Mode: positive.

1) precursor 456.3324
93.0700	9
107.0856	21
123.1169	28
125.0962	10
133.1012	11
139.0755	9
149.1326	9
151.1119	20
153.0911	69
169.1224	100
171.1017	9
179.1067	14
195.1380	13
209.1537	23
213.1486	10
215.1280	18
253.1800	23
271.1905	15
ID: Likely formula C25H42O6 ([M+NH4]+, ion C25H46NO6+). (p = 0.97). Retention time: 9.6 min.
Peak assignments: 271.1905 C15H27O4+; 253.1800 C15H25O3+; 215.1280 C11H19O4+; 213.1486 C12H21O3+; 209.1537 C13H21O2+; 195.1380 C12H19O2+; 179.1067 C11H15O2+; 171.1017 C9H15O3+; 169.1224 C10H17O2+; 153.0911 C9H13O2+; 151.1119 C10H15O+; 149.1326 C11H17+; 139.0755 C8H11O2+; 125.0962 C8H13O+; 123.1169 C9H15+; 107.0856 C8H11+; 93.0700 C7H9+

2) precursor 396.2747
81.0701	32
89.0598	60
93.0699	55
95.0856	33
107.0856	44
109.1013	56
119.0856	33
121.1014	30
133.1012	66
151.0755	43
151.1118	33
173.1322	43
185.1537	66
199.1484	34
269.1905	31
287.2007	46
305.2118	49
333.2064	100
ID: Ion formula C22H38NO5+; adduct and structure open. (p = 0.99). Retention time: 9.7 min.
Peak assignments: 333.2064 C20H29O4+ loss of C2H9NO; 305.2118 C19H29O3+ loss of C3H9NO2; 287.2007 C19H27O2+; 269.1905 C19H25O+; 199.1484 C15H19+; 185.1537 C11H21O2+; 173.1322 C13H17+; 151.1118 C10H15O+; 151.0755 C9H11O2+; 121.1014 C9H13+; 119.0856 C9H11+; 109.1013 C8H13+; 107.0856 C8H11+; 95.0856 C7H11+; 93.0699 C7H9+; 81.0701 C6H9+

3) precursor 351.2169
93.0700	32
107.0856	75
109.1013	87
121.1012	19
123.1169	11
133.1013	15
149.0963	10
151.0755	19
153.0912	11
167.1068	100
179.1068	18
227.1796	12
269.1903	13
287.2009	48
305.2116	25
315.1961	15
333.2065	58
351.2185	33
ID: Likely formula C20H30O5 ([M+H]+, ion C20H31O5+). (p = 0.72). Retention time: 9.6 min.
Peak assignments: 351.2185 C20H31O5+ precursor; 333.2065 C20H29O4+ loss of H2O; 315.1961 C20H27O3+ loss of 2 H2O; 305.2116 C19H29O3+ loss of CH2O2; 287.2009 C19H27O2+ loss of CH2O2 + H2O; 269.1903 C19H25O+ loss of CH6O4; 227.1796 C17H23+; 179.1068 C11H15O2+; 167.1068 C10H15O2+; 153.0912 C9H13O2+; 151.0755 C9H11O2+; 149.0963 C10H13O+; 123.1169 C9H15+; 121.1012 C9H13+; 109.1013 C8H13+; 107.0856 C8H11+; 93.0700 C7H9+

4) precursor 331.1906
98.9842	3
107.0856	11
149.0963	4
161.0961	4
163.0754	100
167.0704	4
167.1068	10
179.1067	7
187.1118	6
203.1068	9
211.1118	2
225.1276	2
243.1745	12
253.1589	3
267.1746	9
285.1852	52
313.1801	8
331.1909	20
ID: Ion formula C20H27O4+; adduct and structure open. (p = 1.00). Retention time: 9.6 min.
Peak assignments: 331.1909 C20H27O4+ precursor; 313.1801 C20H25O3+ loss of H2O; 285.1852 C19H25O2+ loss of CH2O2; 267.1746 C19H23O+ loss of CH2O2 + H2O; 243.1745 C17H23O+ loss of C3H4O3; 203.1068 C13H15O2+; 187.1118 C13H15O+; 179.1067 C11H15O2+; 167.1068 C10H15O2+; 163.0754 C10H11O2+; 149.0963 C10H13O+; 107.0856 C8H11+

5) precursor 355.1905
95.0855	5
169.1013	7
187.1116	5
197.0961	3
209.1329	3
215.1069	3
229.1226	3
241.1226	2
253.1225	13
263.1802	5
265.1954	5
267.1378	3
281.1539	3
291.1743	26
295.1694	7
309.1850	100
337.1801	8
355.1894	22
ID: Ion formula C22H27O4+; adduct and structure open. (p = 0.99). Retention time: 9.5 min.
Peak assignments: 355.1894 C22H27O4+ precursor; 337.1801 C22H25O3+ loss of H2O; 309.1850 C21H25O2+ loss of CH2O2; 295.1694 C20H23O2+ loss of C2H4O2; 291.1743 C21H23O+ loss of CH2O2 + H2O; 265.1954 C20H25+ loss of C2H2O4; 263.1802 C20H23+ loss of C2H4O4; 253.1225 C17H17O2+; 187.1116 C13H15O+; 169.1013 C13H13+; 95.0855 C7H11+

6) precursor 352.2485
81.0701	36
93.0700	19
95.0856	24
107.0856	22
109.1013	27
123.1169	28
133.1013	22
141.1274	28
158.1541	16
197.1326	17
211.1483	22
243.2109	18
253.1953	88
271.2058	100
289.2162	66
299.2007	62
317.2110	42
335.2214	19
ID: Ion formula C20H34NO4+; adduct and structure open. (p = 1.00). Retention time: 9.9 min.
Peak assignments: 335.2214 C20H31O4+ loss of NH3; 317.2110 C20H29O3+ loss of H2O + NH3; 299.2007 C20H27O2+ loss of 2 H2O + NH3; 289.2162 C19H29O2+ loss of CH5NO2; 271.2058 C19H27O+ loss of CH7NO3; 253.1953 C19H25+ loss of CH9NO4; 243.2109 C18H27+; 158.1541 C9H20NO+; 141.1274 C9H17O+; 123.1169 C9H15+; 109.1013 C8H13+; 107.0856 C8H11+; 95.0856 C7H11+; 93.0700 C7H9+; 81.0701 C6H9+

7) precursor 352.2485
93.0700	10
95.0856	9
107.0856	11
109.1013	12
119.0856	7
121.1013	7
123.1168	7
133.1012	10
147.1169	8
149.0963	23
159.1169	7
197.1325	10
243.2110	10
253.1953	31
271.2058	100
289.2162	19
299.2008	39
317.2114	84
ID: Likely formula C20H30O4 ([M+NH4]+, ion C20H34NO4+). (p = 0.97). Retention time: 9.8 min.
Peak assignments: 317.2114 C20H29O3+ loss of H2O + NH3; 299.2008 C20H27O2+ loss of 2 H2O + NH3; 289.2162 C19H29O2+ loss of CH5NO2; 271.2058 C19H27O+ loss of CH7NO3; 253.1953 C19H25+ loss of CH9NO4; 243.2110 C18H27+; 159.1169 C12H15+; 149.0963 C10H13O+; 147.1169 C11H15+; 123.1168 C9H15+; 121.1013 C9H13+; 119.0856 C9H11+; 109.1013 C8H13+; 107.0856 C8H11+; 95.0856 C7H11+; 93.0700 C7H9+

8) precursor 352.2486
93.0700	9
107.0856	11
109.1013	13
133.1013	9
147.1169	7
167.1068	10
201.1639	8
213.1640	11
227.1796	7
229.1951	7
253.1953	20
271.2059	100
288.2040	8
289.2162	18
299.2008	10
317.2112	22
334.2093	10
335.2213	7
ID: Likely formula C20H30O4 ([M+NH4]+, ion C20H34NO4+). (p = 0.96). Retention time: 9.6 min.
Peak assignments: 335.2213 C20H31O4+ loss of NH3; 317.2112 C20H29O3+ loss of H2O + NH3; 299.2008 C20H27O2+ loss of 2 H2O + NH3; 289.2162 C19H29O2+ loss of CH5NO2; 271.2059 C19H27O+ loss of CH7NO3; 253.1953 C19H25+ loss of CH9NO4; 229.1951 C17H25+; 227.1796 C17H23+; 201.1639 C15H21+; 167.1068 C10H15O2+; 147.1169 C11H15+; 109.1013 C8H13+; 107.0856 C8H11+; 93.0700 C7H9+

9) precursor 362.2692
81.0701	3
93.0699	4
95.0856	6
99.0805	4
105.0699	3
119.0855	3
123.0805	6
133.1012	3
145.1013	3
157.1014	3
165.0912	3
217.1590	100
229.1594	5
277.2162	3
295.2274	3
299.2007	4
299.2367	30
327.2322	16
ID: Ion formula C22H36NO3+; adduct and structure open. (p = 0.99). Retention time: 9.8 min.
Peak assignments: 327.2322 C22H31O2+ loss of H2O + NH3; 299.2367 C21H31O+ loss of CH5NO2; 229.1594 C16H21O+; 217.1590 C15H21O+; 123.0805 C8H11O+; 99.0805 C6H11O+; 95.0856 C7H11+

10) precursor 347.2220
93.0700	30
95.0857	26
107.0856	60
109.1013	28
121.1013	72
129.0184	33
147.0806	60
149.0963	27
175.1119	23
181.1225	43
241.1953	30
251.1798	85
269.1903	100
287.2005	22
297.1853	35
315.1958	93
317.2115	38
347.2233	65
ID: Likely formula C21H30O4 ([M+H]+, ion C21H31O4+). (p = 0.91). Retention time: 9.8 min.
Peak assignments: 347.2233 C21H31O4+ precursor; 317.2115 C20H29O3+ loss of CH2O; 315.1958 C20H27O3+ loss of CH4O; 297.1853 C20H25O2+ loss of CH6O2; 287.2005 C19H27O2+ loss of C2H4O2; 269.1903 C19H25O+ loss of C2H6O3; 251.1798 C19H23+ loss of C2H8O4; 241.1953 C18H25+; 181.1225 C11H17O2+; 175.1119 C12H15O+; 149.0963 C10H13O+; 147.0806 C10H11O+; 129.0184 C5H5O4+; 121.1013 C9H13+; 109.1013 C8H13+; 107.0856 C8H11+; 95.0857 C7H11+; 93.0700 C7H9+

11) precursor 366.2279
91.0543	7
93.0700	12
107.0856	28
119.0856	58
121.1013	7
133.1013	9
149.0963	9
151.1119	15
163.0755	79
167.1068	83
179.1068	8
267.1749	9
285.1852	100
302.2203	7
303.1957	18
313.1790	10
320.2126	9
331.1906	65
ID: Ion formula C20H32NO5+; adduct and structure open. (p = 0.99). Retention time: 9.6 min.
Peak assignments: 331.1906 C20H27O4+ loss of H2O + NH3; 303.1957 C19H27O3+ loss of CH5NO2; 285.1852 C19H25O2+ loss of CH7NO3; 267.1749 C19H23O+ loss of CH9NO4; 179.1068 C11H15O2+; 167.1068 C10H15O2+; 163.0755 C10H11O2+; 151.1119 C10H15O+; 149.0963 C10H13O+; 121.1013 C9H13+; 119.0856 C9H11+; 107.0856 C8H11+; 93.0700 C7H9+; 91.0543 C7H7+

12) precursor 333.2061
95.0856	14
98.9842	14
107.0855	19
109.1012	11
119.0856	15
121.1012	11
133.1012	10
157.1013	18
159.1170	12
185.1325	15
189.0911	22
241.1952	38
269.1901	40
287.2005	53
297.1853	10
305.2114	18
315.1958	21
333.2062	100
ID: Ion formula C20H29O4+; adduct and structure open. (p = 1.00). Retention time: 9.5 min.
Peak assignments: 333.2062 C20H29O4+ precursor; 315.1958 C20H27O3+ loss of H2O; 305.2114 C19H29O3+ loss of CO; 297.1853 C20H25O2+ loss of 2 H2O; 287.2005 C19H27O2+ loss of CH2O2; 269.1901 C19H25O+ loss of CH2O2 + H2O; 241.1952 C18H25+ loss of C2H4O4; 189.0911 C12H13O2+; 185.1325 C14H17+; 159.1170 C12H15+; 157.1013 C12H13+; 121.1012 C9H13+; 119.0856 C9H11+; 109.1012 C8H13+; 107.0855 C8H11+; 95.0856 C7H11+

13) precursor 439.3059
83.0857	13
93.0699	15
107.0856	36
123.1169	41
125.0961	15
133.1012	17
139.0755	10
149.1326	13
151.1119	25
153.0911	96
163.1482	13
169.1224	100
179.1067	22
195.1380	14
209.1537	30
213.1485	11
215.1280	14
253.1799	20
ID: Ion formula C25H43O6+; adduct and structure open. (p = 0.98). Retention time: 9.6 min.
Peak assignments: 253.1799 C15H25O3+; 215.1280 C11H19O4+; 213.1485 C12H21O3+; 209.1537 C13H21O2+; 195.1380 C12H19O2+; 179.1067 C11H15O2+; 169.1224 C10H17O2+; 163.1482 C12H19+; 153.0911 C9H13O2+; 151.1119 C10H15O+; 149.1326 C11H17+; 139.0755 C8H11O2+; 125.0961 C8H13O+; 123.1169 C9H15+; 107.0856 C8H11+; 93.0699 C7H9+; 83.0857 C6H11+

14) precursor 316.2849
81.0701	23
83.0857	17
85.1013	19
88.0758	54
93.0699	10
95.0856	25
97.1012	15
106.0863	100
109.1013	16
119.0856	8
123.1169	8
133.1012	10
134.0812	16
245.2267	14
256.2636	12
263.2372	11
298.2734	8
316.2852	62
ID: Ion formula C18H38NO3+; adduct and structure open. (p = 0.99). Retention time: 9.6 min.
Peak assignments: 316.2852 C18H38NO3+ precursor; 298.2734 C18H36NO2+ loss of H2O; 263.2372 C18H31O+ loss of 2 H2O + NH3; 256.2636 C16H34NO+ loss of C2H4O2; 245.2267 C18H29+ loss of H9NO3; 123.1169 C9H15+; 119.0856 C9H11+; 109.1013 C8H13+; 97.1012 C7H13+; 95.0856 C7H11+; 93.0699 C7H9+; 85.1013 C6H13+; 83.0857 C6H11+; 81.0701 C6H9+

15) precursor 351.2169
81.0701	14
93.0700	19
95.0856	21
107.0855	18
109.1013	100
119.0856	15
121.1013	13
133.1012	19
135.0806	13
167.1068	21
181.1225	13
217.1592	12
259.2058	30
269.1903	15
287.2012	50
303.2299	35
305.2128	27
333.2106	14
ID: Likely formula C20H30O5 ([M+H]+, ion C20H31O5+). (p = 0.92). Retention time: 9.9 min.
Peak assignments: 287.2012 C19H27O2+ loss of CH2O2 + H2O; 269.1903 C19H25O+ loss of CH6O4; 259.2058 C18H27O+ loss of C2H4O4; 217.1592 C15H21O+; 181.1225 C11H17O2+; 167.1068 C10H15O2+; 135.0806 C9H11O+; 121.1013 C9H13+; 119.0856 C9H11+; 109.1013 C8H13+; 107.0855 C8H11+; 95.0856 C7H11+; 93.0700 C7H9+; 81.0701 C6H9+
Ranked candidates for C20H30O5 [M+H]+: Pedunculatic acid, CC(C)C12CC(O)C(=O)C3C4(C)CCCC(C)(C(=O)O)C4CCC31O2 (6%); CC1C(=O)C23CC(O)C4C(C)(C(=O)O)CCCC4(C)C2(O)CCC1C3 (4%); other (90%)

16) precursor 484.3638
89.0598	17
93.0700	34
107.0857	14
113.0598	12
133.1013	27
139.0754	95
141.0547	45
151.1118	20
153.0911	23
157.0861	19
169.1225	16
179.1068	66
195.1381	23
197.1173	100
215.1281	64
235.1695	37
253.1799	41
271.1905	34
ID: Ion formula C27H50NO6+; adduct and structure open. (p = 0.93). Retention time: 9.7 min.
Peak assignments: 271.1905 C15H27O4+; 253.1799 C15H25O3+; 235.1695 C15H23O2+; 215.1281 C11H19O4+; 197.1173 C11H17O3+; 195.1381 C12H19O2+; 179.1068 C11H15O2+; 169.1225 C10H17O2+; 157.0861 C8H13O3+; 153.0911 C9H13O2+; 151.1118 C10H15O+; 141.0547 C7H9O3+; 139.0754 C8H11O2+; 113.0598 C6H9O2+; 107.0857 C8H11+; 93.0700 C7H9+

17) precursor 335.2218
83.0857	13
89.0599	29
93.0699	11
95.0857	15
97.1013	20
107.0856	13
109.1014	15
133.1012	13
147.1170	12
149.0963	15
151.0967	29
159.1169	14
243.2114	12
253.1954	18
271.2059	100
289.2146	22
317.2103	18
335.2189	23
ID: Ion formula C20H31O4+; adduct and structure open. (p = 1.00). Retention time: 9.9 min.
Peak assignments: 335.2189 C20H31O4+ precursor; 317.2103 C20H29O3+ loss of H2O; 271.2059 C19H27O+ loss of CH2O2 + H2O; 253.1954 C19H25+ loss of CH6O4; 243.2114 C18H27+ loss of C2H4O4; 159.1169 C12H15+; 151.0967 C6H15O4+; 149.0963 C10H13O+; 147.1170 C11H15+; 109.1014 C8H13+; 107.0856 C8H11+; 97.1013 C7H13+; 95.0857 C7H11+; 93.0699 C7H9+; 83.0857 C6H11+

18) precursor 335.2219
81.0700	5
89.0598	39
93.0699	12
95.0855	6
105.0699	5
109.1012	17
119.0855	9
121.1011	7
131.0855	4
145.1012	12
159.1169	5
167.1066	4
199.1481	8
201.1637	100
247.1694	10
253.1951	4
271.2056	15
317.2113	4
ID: Ion formula C20H31O4+; adduct and structure open. (p = 1.00). Retention time: 9.6 min.
Peak assignments: 271.2056 C19H27O+ loss of CH2O2 + H2O; 253.1951 C19H25+ loss of CH6O4; 247.1694 C16H23O2+ loss of C4H8O2; 201.1637 C15H21+; 199.1481 C15H19+; 167.1066 C10H15O2+; 159.1169 C12H15+; 145.1012 C11H13+; 131.0855 C10H11+; 121.1011 C9H13+; 119.0855 C9H11+; 109.1012 C8H13+; 105.0699 C8H9+; 95.0855 C7H11+; 93.0699 C7H9+; 81.0700 C6H9+

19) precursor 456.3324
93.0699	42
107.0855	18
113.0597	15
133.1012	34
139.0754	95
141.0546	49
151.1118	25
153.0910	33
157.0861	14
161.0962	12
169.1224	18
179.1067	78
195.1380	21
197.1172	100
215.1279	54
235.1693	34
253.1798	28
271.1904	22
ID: Ion formula C25H46NO6+; adduct and structure open. (p = 1.00). Retention time: 9.7 min.
Peak assignments: 271.1904 C15H27O4+; 253.1798 C15H25O3+; 235.1693 C15H23O2+; 215.1279 C11H19O4+; 197.1172 C11H17O3+; 195.1380 C12H19O2+; 179.1067 C11H15O2+; 169.1224 C10H17O2+; 161.0962 C11H13O+; 157.0861 C8H13O3+; 153.0910 C9H13O2+; 151.1118 C10H15O+; 141.0546 C7H9O3+; 139.0754 C8H11O2+; 113.0597 C6H9O2+; 107.0855 C8H11+; 93.0699 C7H9+

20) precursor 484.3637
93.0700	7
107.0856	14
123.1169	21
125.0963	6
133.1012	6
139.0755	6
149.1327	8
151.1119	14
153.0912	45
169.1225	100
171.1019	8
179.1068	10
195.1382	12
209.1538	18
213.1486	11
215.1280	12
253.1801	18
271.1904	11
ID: Ion formula C27H50NO6+; adduct and structure open. (p = 0.93). Retention time: 9.6 min.
Peak assignments: 271.1904 C15H27O4+; 253.1801 C15H25O3+; 215.1280 C11H19O4+; 213.1486 C12H21O3+; 209.1538 C13H21O2+; 195.1382 C12H19O2+; 179.1068 C11H15O2+; 171.1019 C9H15O3+; 169.1225 C10H17O2+; 153.0912 C9H13O2+; 151.1119 C10H15O+; 149.1327 C11H17+; 139.0755 C8H11O2+; 125.0963 C8H13O+; 123.1169 C9H15+; 107.0856 C8H11+; 93.0700 C7H9+

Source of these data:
Source given for the study: environmental samples
Instrument: Q Exactive
Study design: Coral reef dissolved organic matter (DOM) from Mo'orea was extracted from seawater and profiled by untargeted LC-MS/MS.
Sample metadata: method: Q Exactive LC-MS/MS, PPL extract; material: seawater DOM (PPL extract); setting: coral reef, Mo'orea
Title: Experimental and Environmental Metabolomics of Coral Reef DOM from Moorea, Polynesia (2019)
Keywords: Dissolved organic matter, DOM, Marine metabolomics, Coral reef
